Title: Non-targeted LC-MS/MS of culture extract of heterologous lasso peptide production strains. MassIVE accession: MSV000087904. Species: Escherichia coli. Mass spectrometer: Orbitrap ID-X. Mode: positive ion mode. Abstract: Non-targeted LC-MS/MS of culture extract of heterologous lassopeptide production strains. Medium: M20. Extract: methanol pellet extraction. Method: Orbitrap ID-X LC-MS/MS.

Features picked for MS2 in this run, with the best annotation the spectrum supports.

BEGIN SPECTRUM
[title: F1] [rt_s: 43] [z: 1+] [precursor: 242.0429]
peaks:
144.0656: 100 = C6H10NO3+
115.0389: 83 = C5H7O3+
218.9841: 67
190.9892: 44
81.0334: 44 = C5H5O+
200.9735: 42
68.0494: 37 = C4H6N+
84.9596: 37
162.9941: 32
134.9990: 29
172.9784: 26
116.9884: 23
98.0599: 21 = C5H8NO+
72.0806: 18 = C4H10N+
80.0493: 17 = C5H6N+
99.0439: 17 = C5H7O2+
84.0806: 15 = C5H10N+
69.0333: 15 = C4H5O+
126.0544: 14 = C6H8NO2+
97.0283: 14 = C5H5O2+
84.0443: 14 = C4H6NO+
56.0495: 12 = C3H6N+
END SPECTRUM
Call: Composition C6H13NO7P+; not identified further. (p = 0.91)

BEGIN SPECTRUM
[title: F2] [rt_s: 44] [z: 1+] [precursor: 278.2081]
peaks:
112.1118: 100 = C7H14N+
129.1384: 54 = C7H17N2+
72.0805: 53 = C4H10N+
84.0805: 51 = C5H10N+
186.1125: 27 = C9H16NO3+
204.1232: 18 = C9H18NO4+
144.1017: 16 = C7H14NO2+
58.0649: 12 = C3H8N+
155.1178: 9
98.0961: 7 = C6H12N+
114.0911: 6 = C6H12NO+
70.0648: 6 = C4H8N+
168.1019: 6 = C9H14NO2+
146.1650: 5 = C7H20N3+
END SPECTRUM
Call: Ion C12H28N3O4+, likely [M+H]+ of C12H27N3O4; structure open. (p = 0.93)

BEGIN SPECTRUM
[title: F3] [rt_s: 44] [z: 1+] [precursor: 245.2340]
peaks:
100.0754: 100 = C5H10NO+ (*CCCNC(C)=O)
112.1118: 81 = C7H14N+
129.1384: 46 = C7H17N2+ (*CCCCNCCCN)
171.1492: 24 = C9H19N2O+ (*CCCCNCCCNC(C)=O)
84.0805: 18 = C5H10N+
58.0649: 12 = C3H8N+
72.0805: 7 = C4H10N+
70.0648: 5
END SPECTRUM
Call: N1-acetylspermine, C12H28N4O, [M+H]+, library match (level 2). SMILES O=C(C)NCCCNCCCCNCCCN

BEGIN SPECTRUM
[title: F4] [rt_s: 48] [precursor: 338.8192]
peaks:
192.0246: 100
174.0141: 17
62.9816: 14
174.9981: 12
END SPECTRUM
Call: Unknown.

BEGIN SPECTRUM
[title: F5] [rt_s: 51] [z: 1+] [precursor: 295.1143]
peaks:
84.0443: 100 = C4H6NO+
130.0499: 53 = C5H8NO3+
148.0605: 44 = C5H10NO4+
102.0549: 27 = C4H8NO2+
74.0235: 7 = C2H4NO2+
END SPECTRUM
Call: Composition C10H19N2O8+; not identified further. Class: Carboxylic acids and derivatives. (p = 1.00)

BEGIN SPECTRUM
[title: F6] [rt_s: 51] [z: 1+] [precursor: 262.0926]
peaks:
97.0283: 100 = C5H5O2+
84.0443: 90 = C4H6NO+
81.0334: 63 = C5H5O+
180.0659: 58 = C9H10NO3+
87.0314: 40
114.0550: 40 = C5H8NO2+
131.0578: 38
134.0601: 31 = C8H8NO+
85.0283: 26 = C4H5O2+
162.0553: 22 = C9H8NO2+
130.0500: 21 = C5H8NO3+
96.0443: 18 = C5H6NO+
68.0494: 17 = C4H6N+
69.0334: 16 = C4H5O+
102.0549: 16 = C4H8NO2+
98.0600: 14 = C5H8NO+
216.0873: 14 = C9H14NO5+
198.0765: 13 = C9H12NO4+
126.0550: 12 = C6H8NO2+
59.0365: 11
152.0708: 10 = C8H10NO2+
226.0717: 10 = C10H12NO5+
END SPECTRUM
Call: Composition C10H16NO7+; not identified further. (p = 0.99).
Structure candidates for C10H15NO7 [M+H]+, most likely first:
O=C(O)C1CCC(=O)N1CC1(O)OCC(O)C1O (in silico) (7%)
O=C(O)CCC(C(=O)O)N1CC(O)CC1C(=O)O (7%)
O=C(O)C1CCC(=O)N1CC1OC(O)C(O)C1O (in silico) (3%)
other (83%)

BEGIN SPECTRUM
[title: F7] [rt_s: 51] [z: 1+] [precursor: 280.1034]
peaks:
84.0442: 100 = C4H6NO+
97.0282: 93 = C5H5O2+
180.0657: 73 = C9H10NO3+
81.0332: 60 = C5H5O+
130.0497: 39 = C5H8NO3+
114.0547: 35 = C5H8NO2+
131.0575: 29
134.0599: 26 = C8H8NO+
85.0281: 24 = C4H5O2+
226.0715: 24 = C10H12NO5+
162.0550: 24 = C9H8NO2+
216.0871: 23 = C9H14NO5+
87.0313: 21
102.0547: 21 = C4H8NO2+
96.0441: 17 = C5H6NO+
126.0549: 16 = C6H8NO2+
98.0598: 15 = C5H8NO+
198.0762: 15 = C9H12NO4+
138.0549: 15 = C7H8NO2+
69.0332: 15 = C4H5O+
68.0492: 12 = C4H6N+
262.0927: 10 = C10H16NO7+
END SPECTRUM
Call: Ion C10H18NO8+, likely [M+H]+ of C10H17NO8; structure open. Class: Carboxylic acids and derivatives. (p = 0.96).
Structure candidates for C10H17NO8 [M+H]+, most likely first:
O=C(O)CCC(NCC1(O)OCC(O)C1O)C(=O)O (in silico) (7%)
O=C(O)CCC(NCC(=O)C(O)C(O)CO)C(=O)O (in silico) (4%)
NC(CCC(=O)O)C(=O)OCC1OC(O)C(O)C1O (4%)
other (85%)

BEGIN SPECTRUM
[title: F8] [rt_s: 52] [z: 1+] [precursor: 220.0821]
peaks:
68.0495: 100 = C4H6N+
84.0445: 87 = C4H6NO+
114.0551: 76 = C5H8NO2+
96.0445: 56 = C5H6NO+
98.0602: 43 = C5H8NO+
85.0285: 30 = C4H5O2+
142.0502: 30 = C6H8NO3+
156.0659: 27 = C7H10NO3+
128.0708: 16 = C6H10NO2+
90.0551: 10 = C3H8NO2+
174.0766: 7 = C7H12NO4+
57.0336: 6 = C3H5O+
END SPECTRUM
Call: Ion C8H14NO6+, likely [M+H]+ of C8H13NO6; structure open. (p = 1.00).
Structure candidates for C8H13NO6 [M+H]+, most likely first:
2-[(2-methoxyacetyl)amino]pentanedioic acid, COCC(=O)NC(CCC(=O)O)C(=O)O (37%)
other (63%)
